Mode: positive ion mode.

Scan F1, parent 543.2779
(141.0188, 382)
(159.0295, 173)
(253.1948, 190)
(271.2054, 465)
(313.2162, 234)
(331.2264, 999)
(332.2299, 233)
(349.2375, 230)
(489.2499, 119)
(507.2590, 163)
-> Ion C27H43O11+, likely [M+H]+ of C27H42O11; structure open. Likely class: Steroids and steroid derivatives. Estimated probability 0.90. RT = 608 s.
Annotated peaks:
  141.0188 C6H5O4+
  159.0295 C6H7O5+
  253.1948 C19H25+
  271.2054 C19H27O+
  313.2162 C21H29O2+
  331.2264 C21H31O3+
  349.2375 C21H33O4+ loss of C6H10O7
  489.2499 C27H37O8+ loss of 3 H2O
  507.2590 C27H39O9+ loss of 2 H2O
Chance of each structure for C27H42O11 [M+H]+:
  0.16 CC12CCC(OC3OC(C(=O)O)C(O)C(O)C3O)CC1CCC1C2C(=O)CC2(C)C1CCC2(O)C(O)CO
  0.07 Cortolone-3-glucuronide, CC12CC(OC3OC(C(=O)O)C(O)C(O)C3O)CCC1CCC1C2C(=O)CC2(C)C1CCC2(O)C(O)CO
  0.04 CC12CCC(O)CC1CCC1C2C(O)CC2(C)C1CCC2(O)C(=O)COC1OC(C(=O)O)C(O)C(O)C1O
  0.73 something else

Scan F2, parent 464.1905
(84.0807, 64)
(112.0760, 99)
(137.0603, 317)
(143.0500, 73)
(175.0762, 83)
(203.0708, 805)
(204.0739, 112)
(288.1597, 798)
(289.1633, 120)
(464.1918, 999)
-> Ion C23H30NO9+, likely [M+H]+ of C23H29NO9; structure open. Likely class: Organooxygen compounds. Estimated probability 0.98. RT = 608 s.
Annotated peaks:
  84.0807 C5H10N+
  112.0760 C6H10NO+
  137.0603 C8H9O2+
  143.0500 C10H7O+
  175.0762 C11H11O2+
  203.0708 C12H11O3+
  288.1597 C17H22NO3+ loss of C6H8O6
  464.1918 precursor
Chance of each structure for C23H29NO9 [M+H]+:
  0.21 COc1cc(C=CC=CC(=O)N2CCCCC2)ccc1OC1OC(C(=O)O)C(O)C(O)C1O (in silico)
  0.03 COc1ccc(C=CC=CC(=O)N2CCCCC2)cc1OC1OC(C(=O)O)C(O)C(O)C1O (in silico)
  0.76 something else

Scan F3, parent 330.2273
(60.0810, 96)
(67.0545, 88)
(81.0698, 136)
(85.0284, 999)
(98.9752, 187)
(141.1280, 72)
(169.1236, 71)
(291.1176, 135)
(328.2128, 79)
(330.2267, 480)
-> [M+H]+ of CAR 10:1;O, C17H31NO5 (rule-based lipid annotation). RT = 609 s.
Annotated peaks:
  60.0810 C3H10N+
  67.0545 C5H7+
  81.0698 C6H9+
  85.0284 C4H5O2+
  141.1280 C9H17O+ loss of C8H15NO4
  169.1236 C10H17O2+ loss of C7H15NO3
  330.2267 precursor

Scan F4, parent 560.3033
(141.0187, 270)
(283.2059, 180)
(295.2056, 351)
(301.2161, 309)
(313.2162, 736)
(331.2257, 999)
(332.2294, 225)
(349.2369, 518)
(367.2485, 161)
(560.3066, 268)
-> Ion C27H46NO11+, likely [M+NH4]+ of C27H42O11; structure open. Likely class: Steroids and steroid derivatives. Estimated probability 0.94. RT = 618 s.
Annotated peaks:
  141.0187 C6H5O4+
  283.2059 C20H27O+
  295.2056 C21H27O+
  301.2161 C20H29O2+
  331.2257 C21H31O3+
  349.2369 C21H33O4+
  367.2485 C21H35O5+ loss of C6H11NO6
  560.3066 precursor
Chance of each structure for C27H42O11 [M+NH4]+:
  0.12 Cortolone-3-glucuronide, CC12CC(OC3OC(C(=O)O)C(O)C(O)C3O)CCC1CCC1C2C(=O)CC2(C)C1CCC2(O)C(O)CO
  0.09 CC12CCC(OC3OC(C(=O)O)C(O)C(O)C3O)CC1CCC1C2C(=O)CC2(C)C1CCC2(O)C(O)CO
  0.08 CC12CCC(O)CC1CCC1C2C(O)CC2(C)C1CCC2(O)C(=O)COC1OC(C(=O)O)C(O)C(O)C1O
  0.71 something else

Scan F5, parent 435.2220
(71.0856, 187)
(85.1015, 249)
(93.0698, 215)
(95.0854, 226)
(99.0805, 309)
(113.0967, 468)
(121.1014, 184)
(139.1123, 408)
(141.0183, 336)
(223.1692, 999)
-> Ion C20H35O10+, likely [M+H]+ of C20H34O10; structure open. Likely class: Fatty Acyls. Estimated probability 0.90. RT = 618 s.
Annotated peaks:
  71.0856 C5H11+
  85.1015 C6H13+
  93.0698 C7H9+
  95.0854 C7H11+
  99.0805 C6H11O+
  113.0967 C7H13O+
  121.1014 C9H13+
  139.1123 C9H15O+
  141.0183 C6H5O4+
  223.1692 C14H23O2+

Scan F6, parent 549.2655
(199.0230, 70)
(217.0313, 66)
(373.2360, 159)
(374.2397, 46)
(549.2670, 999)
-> Ion C27H42NaO10+, likely [M+Na]+ of C27H42O10; structure open. Likely class: Steroids and steroid derivatives. Estimated probability 0.98. RT = 618 s.
Annotated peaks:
  373.2360 C21H34NaO4+ loss of C6H8O6
  549.2670 precursor

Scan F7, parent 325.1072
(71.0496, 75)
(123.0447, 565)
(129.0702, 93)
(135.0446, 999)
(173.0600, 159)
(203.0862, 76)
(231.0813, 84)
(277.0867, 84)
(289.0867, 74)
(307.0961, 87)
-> The ion is C19H17O5+. Estimated probability 0.99. RT = 621 s.
Annotated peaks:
  71.0496 C4H7O+
  123.0447 C7H7O2+
  129.0702 C10H9+ loss of C9H8O5
  135.0446 C8H7O2+ loss of C11H10O3
  173.0600 C11H9O2+ loss of C8H8O3
  203.0862 C16H11+ loss of C3H6O5
  231.0813 C17H11O+ loss of C2H6O4
  277.0867 C18H13O3+ loss of CH4O2
  289.0867 C19H13O3+ loss of 2 H2O
  307.0961 C19H15O4+ loss of H2O

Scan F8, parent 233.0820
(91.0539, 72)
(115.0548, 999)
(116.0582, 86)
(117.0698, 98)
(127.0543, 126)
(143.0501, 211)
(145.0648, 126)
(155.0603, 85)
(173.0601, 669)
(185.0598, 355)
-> The ion is C13H13O4+. Estimated probability 0.99. RT = 622 s.
Annotated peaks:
  91.0539 C7H7+ loss of C6H6O4
  115.0548 C9H7+ loss of C4H6O4
  117.0698 C9H9+ loss of C4H4O4
  127.0543 C10H7+ loss of C3H6O4
  143.0501 C10H7O+ loss of C3H6O3
  145.0648 C10H9O+ loss of C3H4O3
  173.0601 C11H9O2+ loss of C2H4O2
  185.0598 C12H9O2+ loss of CH4O2

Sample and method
Organism or sample type: Homo sapiens
Acquired on: impact II
Preparation in this study: Standard mixture and urine analysed by reversed-phase LC, positive electrospray ionization, Bruker impact II QTOF, data-dependent acquisition; high and low sample amounts, triplicate injections.
Study design: Comparison of full-scan, data-dependent and data-independent acquisition modes in untargeted LC-MS metabolomics. A standard mixture of 134 endogenous metabolites and a human urine sample were analysed at high and low amounts. These runs are reversed-phase positive mode DDA.
Dose: High concentration
Material: urine
Method: reversed-phase, positive mode
Title: MetaboLights MTBLS1572 - GNPS Comparison of Full-Scan, Data-Dependent, and Data-Independent Acquisition Modes in Liquid Chromatography-Mass Spectrometry Based Untargeted Metabolomics.
